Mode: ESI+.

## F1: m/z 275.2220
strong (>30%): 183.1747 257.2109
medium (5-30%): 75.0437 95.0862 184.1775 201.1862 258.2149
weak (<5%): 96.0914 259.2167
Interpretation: Lipid MG 12:0 (C15H30O4, [M+H]+); chains and positions are not fixed. Confidence 0.91. Elutes at 350 s.
Assigned peaks: 75.0437: C3H7O2+; 95.0862: C7H11+; 183.1747: C12H23O+ (loss of C3H8O3); 201.1862: C12H25O2+ (loss of C3H6O2); 257.2109: C15H29O3+ (loss of H2O)

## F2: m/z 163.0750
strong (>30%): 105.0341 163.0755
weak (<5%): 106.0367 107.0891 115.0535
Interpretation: The ion is C10H11O2+. May be an in-source fragment. Confidence 1.00. Elutes at 359 s.
Assigned peaks: 105.0341: C7H5O+ (loss of C3H6O); 115.0535: C9H7+ (loss of CH4O2); 163.0755: precursor

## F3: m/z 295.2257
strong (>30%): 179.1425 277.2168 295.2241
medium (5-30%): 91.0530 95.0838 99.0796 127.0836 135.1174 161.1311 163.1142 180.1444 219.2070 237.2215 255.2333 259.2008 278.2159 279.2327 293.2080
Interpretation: Likely formula C18H30O3 ([M+H]+, ion C18H31O3+). Confidence 0.88. Elutes at 364 s.
Assigned peaks: 91.0530: C7H7+; 99.0796: C6H11O+; 135.1174: C10H15+; 161.1311: C12H17+; 179.1425: C12H19O+; 237.2215: C16H29O+ (loss of C2H2O2); 277.2168: C18H29O2+ (loss of H2O); 295.2241: precursor

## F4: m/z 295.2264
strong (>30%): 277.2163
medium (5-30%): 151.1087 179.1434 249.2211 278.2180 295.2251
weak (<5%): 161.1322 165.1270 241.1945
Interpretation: Likely formula C18H30O3 ([M+H]+, ion C18H31O3+). Confidence 0.87. Elutes at 368 s.
Assigned peaks: 161.1322: C12H17+; 165.1270: C11H17O+; 179.1434: C12H19O+; 241.1945: C18H25+ (loss of 3 H2O); 249.2211: C17H29O+ (loss of CH2O2); 277.2163: C18H29O2+ (loss of H2O); 295.2251: precursor

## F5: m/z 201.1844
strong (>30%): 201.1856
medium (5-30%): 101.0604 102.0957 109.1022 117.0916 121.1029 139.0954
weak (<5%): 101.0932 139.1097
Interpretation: Likely formula C12H24O2 ([M+H]+, ion C12H25O2+). Confidence 0.95. Elutes at 371 s.
Ranked candidates for C12H24O2 [M+H]+: Hexyl hexanoate, CCCCCCOC(=O)CCCCC (49%); 2-ethylbutyl hexanoate, CCCCCC(=O)OCC(CC)CC (5%); 4,5,6-trimethyl-2-pentyl-1,3-dioxane, CCCCCC1OC(C)C(C)C(C)O1 (4%); none of these (42%)
Assigned peaks: 101.0604: C5H9O2+; 109.1022: C8H13+ (loss of C4H12O2); 117.0916: C6H13O2+ (loss of C6H12); 201.1856: precursor

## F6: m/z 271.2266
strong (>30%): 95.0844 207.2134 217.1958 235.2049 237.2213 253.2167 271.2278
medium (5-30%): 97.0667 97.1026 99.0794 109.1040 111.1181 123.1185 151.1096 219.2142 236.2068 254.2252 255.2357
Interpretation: Likely formula C16H30O3 ([M+H]+, ion C16H31O3+). Confidence 0.90. Elutes at 371 s.
Ranked candidates for C16H30O3 [M+H]+: 8-Oxohexadecanoic acid, CCCCCCCCC(=O)CCCCCCC(=O)O (20%); 10-keto palmitic acid, CCCCCCC(=O)CCCCCCCCC(=O)O (5%); none of these (75%)
Assigned peaks: 95.0844: C7H11+; 99.0794: C6H11O+; 217.1958: C16H25+ (loss of 3 H2O); 235.2049: C16H27O+ (loss of 2 H2O); 253.2167: C16H29O2+ (loss of H2O); 271.2278: precursor

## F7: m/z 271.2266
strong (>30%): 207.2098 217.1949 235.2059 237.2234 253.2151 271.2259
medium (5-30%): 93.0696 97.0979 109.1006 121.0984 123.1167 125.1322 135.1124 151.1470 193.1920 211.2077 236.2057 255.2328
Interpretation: The ion is C16H31O3+. Confidence 1.00. Elutes at 372 s.
Assigned peaks: 93.0696: C7H9+; 109.1006: C8H13+; 123.1167: C9H15+; 125.1322: C9H17+; 151.1470: C11H19+; 207.2098: C15H27+ (loss of CH2O2 + H2O); 217.1949: C16H25+ (loss of 3 H2O); 235.2059: C16H27O+ (loss of 2 H2O); 253.2151: C16H29O2+ (loss of H2O); 271.2259: precursor

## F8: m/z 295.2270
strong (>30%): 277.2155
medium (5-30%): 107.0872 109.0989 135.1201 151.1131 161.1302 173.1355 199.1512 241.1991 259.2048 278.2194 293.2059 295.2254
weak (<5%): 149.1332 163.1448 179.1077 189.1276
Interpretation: Likely formula C18H30O3 ([M+H]+, ion C18H31O3+). Class: Fatty Acyls. Confidence 0.91. Elutes at 372 s.
Assigned peaks: 149.1332: C11H17+; 179.1077: C11H15O2+; 259.2048: C18H27O+ (loss of 2 H2O); 277.2155: C18H29O2+ (loss of H2O); 295.2254: precursor

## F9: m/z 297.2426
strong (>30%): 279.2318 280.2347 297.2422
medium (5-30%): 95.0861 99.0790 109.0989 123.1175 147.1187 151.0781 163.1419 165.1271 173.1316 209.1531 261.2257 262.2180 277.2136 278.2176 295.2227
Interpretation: The ion is C18H33O3+. Confidence 1.00. Elutes at 378 s.
Assigned peaks: 95.0861: C7H11+; 99.0790: C6H11O+; 123.1175: C9H15+; 165.1271: C11H17O+; 209.1531: C13H21O2+ (loss of C5H12O); 279.2318: C18H31O2+ (loss of H2O); 297.2422: precursor

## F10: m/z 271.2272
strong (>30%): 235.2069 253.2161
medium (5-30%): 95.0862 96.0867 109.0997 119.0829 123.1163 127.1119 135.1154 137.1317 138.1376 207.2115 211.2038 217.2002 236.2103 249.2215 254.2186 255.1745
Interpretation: The ion is C16H31O3+. Confidence 1.00. Elutes at 378 s.
Assigned peaks: 95.0862: C7H11+; 109.0997: C8H13+; 123.1163: C9H15+; 127.1119: C8H15O+; 135.1154: C10H15+; 137.1317: C10H17+; 207.2115: C15H27+ (loss of CH2O2 + H2O); 211.2038: C14H27O+ (loss of C2H4O2); 235.2069: C16H27O+ (loss of 2 H2O); 253.2161: C16H29O2+ (loss of H2O)

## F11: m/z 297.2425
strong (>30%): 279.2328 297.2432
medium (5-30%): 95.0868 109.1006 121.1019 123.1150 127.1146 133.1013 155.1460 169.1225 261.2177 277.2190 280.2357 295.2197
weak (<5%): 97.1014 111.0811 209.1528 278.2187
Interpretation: The ion is C18H33O3+. Confidence 1.00. Elutes at 382 s.
Assigned peaks: 97.1014: C7H13+; 109.1006: C8H13+; 111.0811: C7H11O+; 121.1019: C9H13+; 133.1013: C10H13+; 169.1225: C10H17O2+; 209.1528: C13H21O2+ (loss of C5H12O); 279.2328: C18H31O2+ (loss of H2O); 297.2432: precursor

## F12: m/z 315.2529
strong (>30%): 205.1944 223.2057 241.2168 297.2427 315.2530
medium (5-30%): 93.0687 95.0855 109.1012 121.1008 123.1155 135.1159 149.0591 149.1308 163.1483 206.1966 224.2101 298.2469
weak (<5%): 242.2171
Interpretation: Likely formula C18H34O4 ([M+H]+, ion C18H35O4+). Class: Glycerolipids. Confidence 0.95. Elutes at 383 s.
Assigned peaks: 93.0687: C7H9+; 95.0855: C7H11+; 109.1012: C8H13+; 121.1008: C9H13+; 123.1155: C9H15+; 135.1159: C10H15+; 163.1483: C12H19+; 205.1944: C15H25+; 223.2057: C15H27O+ (loss of C3H8O3); 241.2168: C15H29O2+ (loss of C3H6O2); 297.2427: C18H33O3+ (loss of H2O); 315.2530: precursor

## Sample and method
Sample origin: Homo sapiens
Instrument: maXis
Preparation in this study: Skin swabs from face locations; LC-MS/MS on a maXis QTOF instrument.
Material: facial skin swab
Treatment: Colgate facial cleanser
Time: day 1, 4 hours after first use
Dataset: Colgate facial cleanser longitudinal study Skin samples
Tags: Facial cleanser, skin, temporal
